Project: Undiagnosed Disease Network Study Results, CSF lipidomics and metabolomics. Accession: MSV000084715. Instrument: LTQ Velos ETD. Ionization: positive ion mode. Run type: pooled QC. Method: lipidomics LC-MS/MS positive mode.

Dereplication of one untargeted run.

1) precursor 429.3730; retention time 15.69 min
149.097: 6 (C10H13O+), 163.112: 18 (C11H15O+), 165.092: 100 (C10H13O2+), 177.092: 9 (C11H13O2+), 191.107: 11 (C12H15O2+), 205.123: 14 (C13H17O2+), 219.139: 11 (C14H19O2+), 233.154: 6 (C15H21O2+), 401.343: 6 (C27H45O2+), 429.374: 56 (precursor)
Identity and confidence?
Composition C29H49O2+; not identified further. Likely class: Prenol lipids. (p = 0.98)

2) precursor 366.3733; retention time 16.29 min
95.086: 12 (C7H11+), 97.101: 19 (C7H13+), 111.117: 14 (C8H15+), 114.092: 12 (C6H12NO+), 128.107: 12 (C7H14NO+), 135.117: 14 (C10H15+), 149.133: 13 (C11H17+), 331.337: 38 (C24H43+), 349.347: 41 (C24H45O+), 366.374: 100 (precursor)
Which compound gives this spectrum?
Ion C24H48NO+, likely [M+H]+ of C24H47NO; structure open. Likely class: Fatty Acyls. (p = 0.98)

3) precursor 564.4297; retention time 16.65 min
102.985: 21 (C3H3O2S+), 120.996: 100 (C3H5O3S+), 193.017: 19 (C6H9O5S+)
Which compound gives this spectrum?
Composition C30H62NO6S+; not identified further. (p = 0.92)

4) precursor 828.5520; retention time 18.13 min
146.982: 35 (C2H5NaO4P+), 513.238: 5 (C27H39NaO6P+), 623.504: 20, 645.486: 100, 769.479: 12 (C43H71NaO8P+)
What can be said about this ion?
Ion C46H80NNaO8P+, likely [M+Na]+ of C46H80NO8P; structure open. Likely class: Glycerophospholipids. (p = 0.98)

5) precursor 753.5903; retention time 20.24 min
146.982: 14 (C2H5NaO4P+), 530.531: 3, 570.523: 100 (C36H69NNaO2+), 694.517: 33 (C38H74NNaO6P+)
Which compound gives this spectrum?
[M+Na]+ of SM 36:1;O2, C41H83N2O6P. (p = 0.98)

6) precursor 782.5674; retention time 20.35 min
146.982: 100 (C2H5NaO4P+), 467.254: 6 (C23H41NaO6P+), 577.521: 56 (C37H69O4+), 599.503: 88, 723.495: 28 (C39H73NaO8P+), 782.569: 11 (precursor)
What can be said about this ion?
[M+Na]+ of PC 34:1, C42H82NO8P. (p = 0.97)

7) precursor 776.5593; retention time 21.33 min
385.271: 30 (C18H42O6P+), 392.297: 100 (C27H38NO+), 758.624: 17
What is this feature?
Composition C45H79NO7P+; not identified further. Likely class: Glycerophospholipids. (p = 0.96)

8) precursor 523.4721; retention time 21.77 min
95.086: 33 (C7H11+), 97.101: 10 (C7H13+), 109.101: 25 (C8H13+), 111.117: 6 (C8H15+), 123.117: 15 (C9H15+), 137.133: 8 (C10H17+), 151.148: 3 (C11H19+), 211.206: 16 (C14H27O+), 239.237: 11 (C16H31O+), 523.473: 100 (precursor)
Best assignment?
Composition C33H63O4+; not identified further. Likely class: Glycerolipids. (p = 0.96)
